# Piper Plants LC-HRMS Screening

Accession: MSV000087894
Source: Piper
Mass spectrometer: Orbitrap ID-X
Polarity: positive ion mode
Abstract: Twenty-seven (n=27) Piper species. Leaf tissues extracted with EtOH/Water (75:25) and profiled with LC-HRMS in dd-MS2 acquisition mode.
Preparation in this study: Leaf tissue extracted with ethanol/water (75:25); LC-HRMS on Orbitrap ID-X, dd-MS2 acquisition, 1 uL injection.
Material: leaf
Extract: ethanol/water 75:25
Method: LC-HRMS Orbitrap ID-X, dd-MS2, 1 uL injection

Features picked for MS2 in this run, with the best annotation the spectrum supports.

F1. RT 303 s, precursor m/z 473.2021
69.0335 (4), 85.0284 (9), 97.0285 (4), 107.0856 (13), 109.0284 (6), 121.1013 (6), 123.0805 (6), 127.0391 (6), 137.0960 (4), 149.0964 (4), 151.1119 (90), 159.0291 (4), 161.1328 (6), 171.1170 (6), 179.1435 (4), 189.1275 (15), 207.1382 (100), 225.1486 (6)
Composition C22H33O11+; not identified further. Confidence 0.96.
Fragment ions: 69.0335 C4H5O+; 85.0284 C4H5O2+; 97.0285 C5H5O2+; 107.0856 C8H11+; 109.0284 C6H5O2+; 121.1013 C9H13+; 123.0805 C8H11O+; 127.0391 C6H7O3+; 151.1119 C10H15O+; 159.0291 C6H7O5+; 161.1328 C12H17+; 171.1170 C13H15+; 189.1275 C13H17O+; 207.1382 C13H19O2+; 225.1486 C13H21O3+

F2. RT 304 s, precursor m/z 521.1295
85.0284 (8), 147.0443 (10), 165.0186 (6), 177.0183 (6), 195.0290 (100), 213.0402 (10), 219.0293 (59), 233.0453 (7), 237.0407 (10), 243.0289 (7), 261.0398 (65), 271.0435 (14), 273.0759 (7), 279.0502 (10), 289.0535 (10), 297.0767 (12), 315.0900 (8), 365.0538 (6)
C24H25O13+; most likely C24H24O13 as [M+H]+. No structure assigned. Confidence 0.96.
Fragment ions: 85.0284 C4H5O2+; 147.0443 C9H7O2+; 165.0186 C8H5O4+; 177.0183 C9H5O4+; 195.0290 C9H7O5+; 213.0402 C9H9O6+; 219.0293 C11H7O5+; 243.0289 C13H7O5+; 261.0398 C13H9O6+; 273.0759 C15H13O5+; 279.0502 C13H11O7+; 297.0767 C17H13O5+

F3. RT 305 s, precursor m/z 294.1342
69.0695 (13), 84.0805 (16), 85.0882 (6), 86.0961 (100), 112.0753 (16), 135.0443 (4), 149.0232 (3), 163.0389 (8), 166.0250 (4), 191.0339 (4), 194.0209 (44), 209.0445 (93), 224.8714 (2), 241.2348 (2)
Composition C15H20NO5+; not identified further. Confidence 0.96.
Fragment ions: 69.0695 C5H9+; 84.0805 C5H10N+; 86.0961 C5H12N+; 112.0753 C6H10NO+; 163.0389 C9H7O3+; 194.0209 C9H6O5+•; 209.0445 C10H9O5+ (C5H11N lost)

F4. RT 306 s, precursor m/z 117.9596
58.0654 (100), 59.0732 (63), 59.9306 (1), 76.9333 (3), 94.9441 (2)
No annotation.

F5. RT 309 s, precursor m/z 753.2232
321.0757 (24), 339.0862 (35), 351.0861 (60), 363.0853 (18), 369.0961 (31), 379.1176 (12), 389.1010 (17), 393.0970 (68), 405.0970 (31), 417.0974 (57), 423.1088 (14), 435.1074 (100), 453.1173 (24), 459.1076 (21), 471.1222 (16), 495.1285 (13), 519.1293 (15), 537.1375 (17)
C34H41O19+; most likely C34H40O19 as [M+H]+. No structure assigned. Likely class: Flavonoids. Confidence 0.92.
Fragment ions: 321.0757 C19H13O5+; 339.0862 C19H15O6+; 351.0861 C20H15O6+; 363.0853 C21H15O6+; 369.0961 C20H17O7+; 379.1176 C22H19O6+; 389.1010 C23H17O6+; 393.0970 C22H17O7+; 405.0970 C23H17O7+; 423.1088 C23H19O8+; 435.1074 C24H19O8+; 453.1173 C24H21O9+; 495.1285 C26H23O10+

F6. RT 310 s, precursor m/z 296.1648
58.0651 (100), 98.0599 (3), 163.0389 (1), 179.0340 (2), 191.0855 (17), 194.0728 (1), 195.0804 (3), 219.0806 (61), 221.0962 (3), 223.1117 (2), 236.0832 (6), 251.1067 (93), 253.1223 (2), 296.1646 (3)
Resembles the [M]+ spectrum of Magnoflorine (COc1ccc2c(c1O)-c1c(O)c(OC)cc3c1C(C2)[N+](C)(C)CC3, m/z 342.1700); the precursor differs by -CH2O2. Ion formula C19H22NO2+. The link is tentative.
Fragment ions: 58.0651 C3H8N+; 191.0855 C15H11+; 195.0804 C14H11O+; 219.0806 C16H11O+ (C3H11NO lost); 223.1117 C16H15O+ (C3H7NO lost); 251.1067 C17H15O2+ (C2H7N lost); 253.1223 C17H17O2+ (C2H5N lost); 296.1646 precursor

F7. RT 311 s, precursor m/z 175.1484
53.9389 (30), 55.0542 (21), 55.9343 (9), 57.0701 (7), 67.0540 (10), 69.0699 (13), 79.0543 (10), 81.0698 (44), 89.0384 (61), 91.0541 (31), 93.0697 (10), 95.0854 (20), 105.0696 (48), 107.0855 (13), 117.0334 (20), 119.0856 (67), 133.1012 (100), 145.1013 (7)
Composition C13H19+; not identified further. Confidence 1.00.
Fragment ions: 55.0542 C4H7+; 57.0701 C4H9+; 67.0540 C5H7+; 69.0699 C5H9+; 79.0543 C6H7+ (C7H12 lost); 81.0698 C6H9+ (C7H10 lost); 89.0384 C7H5+ (C6H14 lost); 91.0541 C7H7+ (C6H12 lost); 93.0697 C7H9+ (C6H10 lost); 95.0854 C7H11+ (C6H8 lost); 105.0696 C8H9+ (C5H10 lost); 107.0855 C8H11+ (C5H8 lost); 119.0856 C9H11+ (C4H8 lost); 133.1012 C10H13+ (C3H6 lost); 145.1013 C11H13+ (C2H6 lost)

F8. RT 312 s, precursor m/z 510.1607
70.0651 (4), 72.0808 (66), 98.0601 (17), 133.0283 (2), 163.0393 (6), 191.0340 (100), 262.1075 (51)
Composition C23H28NO12+; not identified further. Likely class: Cinnamic acids and derivatives. Confidence 0.96.
Fragment ions: 72.0808 C4H10N+; 98.0601 C5H8NO+; 163.0393 C9H7O3+; 191.0340 C10H7O4+; 262.1075 C14H16NO4+

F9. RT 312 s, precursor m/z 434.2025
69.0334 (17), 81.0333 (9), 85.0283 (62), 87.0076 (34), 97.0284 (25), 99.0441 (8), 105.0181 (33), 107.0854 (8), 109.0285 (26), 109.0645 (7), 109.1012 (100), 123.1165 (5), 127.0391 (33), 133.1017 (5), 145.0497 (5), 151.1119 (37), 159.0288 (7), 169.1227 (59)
C19H32NO10+; most likely C19H28O10 as [M+NH4]+. No structure assigned. Likely class: Prenol lipids. Confidence 0.96.
Fragment ions: 69.0334 C4H5O+; 81.0333 C5H5O+; 85.0283 C4H5O2+; 87.0076 C3H3O3+; 97.0284 C5H5O2+; 99.0441 C5H7O2+; 105.0181 C3H5O4+; 107.0854 C8H11+; 109.0285 C6H5O2+; 109.0645 C7H9O+; 109.1012 C8H13+; 123.1165 C9H15+; 127.0391 C6H7O3+; 133.1017 C10H13+; 145.0497 C6H9O4+; 151.1119 C10H15O+; 159.0288 C6H7O5+; 169.1227 C10H17O2+

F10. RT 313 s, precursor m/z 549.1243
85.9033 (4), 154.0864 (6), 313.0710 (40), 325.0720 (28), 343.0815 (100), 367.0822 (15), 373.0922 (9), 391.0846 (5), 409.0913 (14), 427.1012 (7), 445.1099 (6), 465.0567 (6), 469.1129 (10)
C25H25O14+; most likely C25H24O14 as [M+H]+. No structure assigned. Likely class: Flavonoids. Confidence 0.98.
Fragment ions: 313.0710 C17H13O6+; 343.0815 C18H15O7+; 367.0822 C20H15O7+; 373.0922 C19H17O8+; 409.0913 C22H17O8+; 427.1012 C22H19O9+; 469.1129 C24H21O10+ (CH4O4 lost)

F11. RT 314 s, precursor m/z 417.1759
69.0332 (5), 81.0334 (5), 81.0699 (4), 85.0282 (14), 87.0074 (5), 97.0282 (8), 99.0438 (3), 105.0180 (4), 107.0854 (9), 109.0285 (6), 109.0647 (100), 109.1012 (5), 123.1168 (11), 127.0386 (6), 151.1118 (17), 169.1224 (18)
C19H29O10+; most likely C19H28O10 as [M+H]+. No structure assigned. Confidence 0.92.
Fragment ions: 69.0332 C4H5O+; 81.0334 C5H5O+; 81.0699 C6H9+; 85.0282 C4H5O2+; 87.0074 C3H3O3+; 97.0282 C5H5O2+; 105.0180 C3H5O4+; 107.0854 C8H11+; 109.0285 C6H5O2+; 109.0647 C7H9O+; 109.1012 C8H13+; 123.1168 C9H15+; 127.0386 C6H7O3+; 151.1118 C10H15O+; 169.1224 C10H17O2+

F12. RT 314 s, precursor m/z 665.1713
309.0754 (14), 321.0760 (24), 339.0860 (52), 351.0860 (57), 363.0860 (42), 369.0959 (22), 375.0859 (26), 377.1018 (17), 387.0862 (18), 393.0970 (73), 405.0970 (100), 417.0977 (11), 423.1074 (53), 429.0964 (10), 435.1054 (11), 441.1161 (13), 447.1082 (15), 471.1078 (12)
C30H33O17+; most likely C30H32O17 as [M+H]+. No structure assigned. Likely class: Flavonoids. Confidence 0.98.
Fragment ions: 309.0754 C18H13O5+; 321.0760 C19H13O5+; 339.0860 C19H15O6+; 351.0860 C20H15O6+; 363.0860 C21H15O6+; 369.0959 C20H17O7+; 375.0859 C22H15O6+; 377.1018 C22H17O6+; 393.0970 C22H17O7+; 405.0970 C23H17O7+; 423.1074 C23H19O8+; 441.1161 C23H21O9+; 471.1078 C27H19O8+

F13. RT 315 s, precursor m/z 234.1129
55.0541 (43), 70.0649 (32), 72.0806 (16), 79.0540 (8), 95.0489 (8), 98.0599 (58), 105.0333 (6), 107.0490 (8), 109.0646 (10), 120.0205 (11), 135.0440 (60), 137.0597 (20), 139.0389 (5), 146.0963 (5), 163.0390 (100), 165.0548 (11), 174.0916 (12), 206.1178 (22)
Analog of Piperlotine A (COc1ccc(C=CC(=O)N2CCCC2)cc1); mass difference +1.9793, +O -CH2. Likely C13H15NO3, observed as [M+H]+. The formula is firmer than the structure.
Fragment ions: 55.0541 C4H7+; 70.0649 C4H8N+; 72.0806 C4H10N+; 79.0540 C6H7+; 95.0489 C6H7O+; 98.0599 C5H8NO+; 105.0333 C7H5O+; 107.0490 C7H7O+; 120.0205 C7H4O2+•; 135.0440 C8H7O2+ (C5H9NO lost); 163.0390 C9H7O3+ (C4H9N lost)

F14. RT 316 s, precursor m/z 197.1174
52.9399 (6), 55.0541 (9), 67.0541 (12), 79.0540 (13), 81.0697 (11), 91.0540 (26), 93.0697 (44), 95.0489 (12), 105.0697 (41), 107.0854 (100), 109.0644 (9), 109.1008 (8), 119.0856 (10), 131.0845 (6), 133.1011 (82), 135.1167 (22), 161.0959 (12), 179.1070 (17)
C11H17O3+; most likely C11H16O3 as [M+H]+. No structure assigned. Confidence 0.95.
Fragment ions: 55.0541 C4H7+; 67.0541 C5H7+; 79.0540 C6H7+; 81.0697 C6H9+; 91.0540 C7H7+; 93.0697 C7H9+; 95.0489 C6H7O+; 105.0697 C8H9+ (C3H8O3 lost); 107.0854 C8H11+ (C3H6O3 lost); 109.0644 C7H9O+ (C4H8O2 lost); 109.1008 C8H13+ (C3H4O3 lost); 119.0856 C9H11+ (C2H6O3 lost); 131.0845 C10H11+ (CH6O3 lost); 133.1011 C10H13+ (CH2O2 + H2O lost); 135.1167 C10H15+ (CH2O3 lost); 161.0959 C11H13O+ (2 H2O lost); 179.1070 C11H15O2+ (H2O lost)
Possible structures for C11H16O3 [M+H]+ (probability): Loliolide, CC1(C)CC(O)CC2(C)OC(=O)C=C12 28%; 9-ethyl-8-hydroxy-4-oxatricyclo[5.2.1.02,6]decan-3-one, CCC1C(O)C2CC1C1C(=O)OCC21 9%; 8-hydroxy-5,5-dimethyl-4-oxatricyclo[5.2.1.02,6]decan-3-one, CC1(C)OC(=O)C2C3CC(O)C(C3)C21 7%; 8-ethyl-9-hydroxy-4-oxatricyclo[5.2.1.02,6]decan-3-one, CCC1C(O)C2CC1C1COC(=O)C21 6%; something else 50%

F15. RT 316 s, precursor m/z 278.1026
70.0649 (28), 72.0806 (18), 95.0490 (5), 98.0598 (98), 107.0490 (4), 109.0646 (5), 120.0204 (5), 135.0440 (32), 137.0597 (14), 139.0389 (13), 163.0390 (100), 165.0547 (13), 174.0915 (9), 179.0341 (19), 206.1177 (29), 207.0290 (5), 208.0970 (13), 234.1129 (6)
C14H16NO5+; most likely C14H15NO5 as [M+H]+. No structure assigned. Confidence 0.82.
Fragment ions: 70.0649 C4H8N+; 72.0806 C4H10N+; 95.0490 C6H7O+; 98.0598 C5H8NO+; 107.0490 C7H7O+; 109.0646 C7H9O+; 135.0440 C8H7O2+; 137.0597 C8H9O2+; 139.0389 C7H7O3+; 163.0390 C9H7O3+; 165.0547 C9H9O3+; 174.0915 C11H12NO+; 179.0341 C9H7O4+ (C5H9NO lost); 206.1177 C12H16NO2+ (C2O3 lost); 207.0290 C10H7O5+ (C4H9N lost); 208.0970 C11H14NO3+ (C3H2O2 lost); 234.1129 C13H16NO3+ (CO2 lost)

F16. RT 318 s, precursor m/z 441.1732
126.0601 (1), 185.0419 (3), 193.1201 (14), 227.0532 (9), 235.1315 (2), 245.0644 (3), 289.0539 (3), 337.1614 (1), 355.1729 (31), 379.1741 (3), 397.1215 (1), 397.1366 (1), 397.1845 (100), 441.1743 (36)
C19H30NaO10+; most likely C19H30O10 as [M+Na]+. No structure assigned. Confidence 0.98.
Fragment ions: 193.1201 C10H18NaO2+; 227.0532 C8H12NaO6+; 355.1729 C16H28NaO7+ (C3H2O3 lost); 397.1845 C18H30NaO8+ (CO2 lost); 441.1743 precursor

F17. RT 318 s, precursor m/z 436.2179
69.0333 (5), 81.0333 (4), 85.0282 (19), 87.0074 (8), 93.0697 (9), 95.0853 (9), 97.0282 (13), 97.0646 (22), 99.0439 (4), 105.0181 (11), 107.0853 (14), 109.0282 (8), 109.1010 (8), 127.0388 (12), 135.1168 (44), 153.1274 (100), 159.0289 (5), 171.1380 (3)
C19H34NO10+; most likely C19H30O10 as [M+NH4]+. No structure assigned. Confidence 0.96.
Fragment ions: 69.0333 C4H5O+; 85.0282 C4H5O2+; 87.0074 C3H3O3+; 93.0697 C7H9+; 95.0853 C7H11+; 97.0282 C5H5O2+; 97.0646 C6H9O+; 105.0181 C3H5O4+; 107.0853 C8H11+; 109.0282 C6H5O2+; 109.1010 C8H13+; 127.0388 C6H7O3+; 135.1168 C10H15+; 153.1274 C10H17O+; 159.0289 C6H7O5+

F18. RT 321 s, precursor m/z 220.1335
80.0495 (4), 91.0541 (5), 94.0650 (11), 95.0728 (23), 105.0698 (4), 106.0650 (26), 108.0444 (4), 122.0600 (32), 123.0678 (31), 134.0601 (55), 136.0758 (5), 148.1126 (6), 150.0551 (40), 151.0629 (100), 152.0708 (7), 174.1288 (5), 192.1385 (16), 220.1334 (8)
Composition C13H18NO2+; not identified further. Confidence 1.00.
Fragment ions: 91.0541 C7H7+; 94.0650 C6H8N+; 106.0650 C7H8N+; 122.0600 C7H8NO+ (C6H10O lost); 123.0678 C7H9NO+•; 134.0601 C8H8NO+ (C5H10O lost); 136.0758 C8H10NO+ (C5H8O lost); 148.1126 C10H14N+ (C3H4O2 lost); 150.0551 C8H8NO2+ (C5H10 lost); 151.0629 C8H9NO2+•; 152.0708 C8H10NO2+ (C5H8 lost); 192.1385 C12H18NO+ (CO lost); 220.1334 precursor

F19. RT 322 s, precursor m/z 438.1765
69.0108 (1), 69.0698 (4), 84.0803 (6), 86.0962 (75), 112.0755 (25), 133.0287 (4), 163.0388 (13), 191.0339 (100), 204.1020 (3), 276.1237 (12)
Composition C21H28NO9+; not identified further. Likely class: Organooxygen compounds. Confidence 1.00.
Fragment ions: 69.0698 C5H9+; 84.0803 C5H10N+; 86.0962 C5H12N+; 112.0755 C6H10NO+; 163.0388 C9H7O3+; 191.0339 C10H7O4+; 276.1237 C15H18NO4+

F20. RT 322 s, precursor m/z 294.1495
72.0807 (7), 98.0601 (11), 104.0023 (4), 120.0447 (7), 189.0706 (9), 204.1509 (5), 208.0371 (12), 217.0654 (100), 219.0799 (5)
C19H20NO2+ fits the precursor and fragments; [M+H]+ of C19H19NO2. Structure not assigned.
Fragment ions: 72.0807 C4H10N+; 98.0601 C5H8NO+; 120.0447 C7H6NO+; 189.0706 C15H9+; 217.0654 C16H9O+ (C3H11NO lost); 219.0799 C16H11O+ (C3H9NO lost)
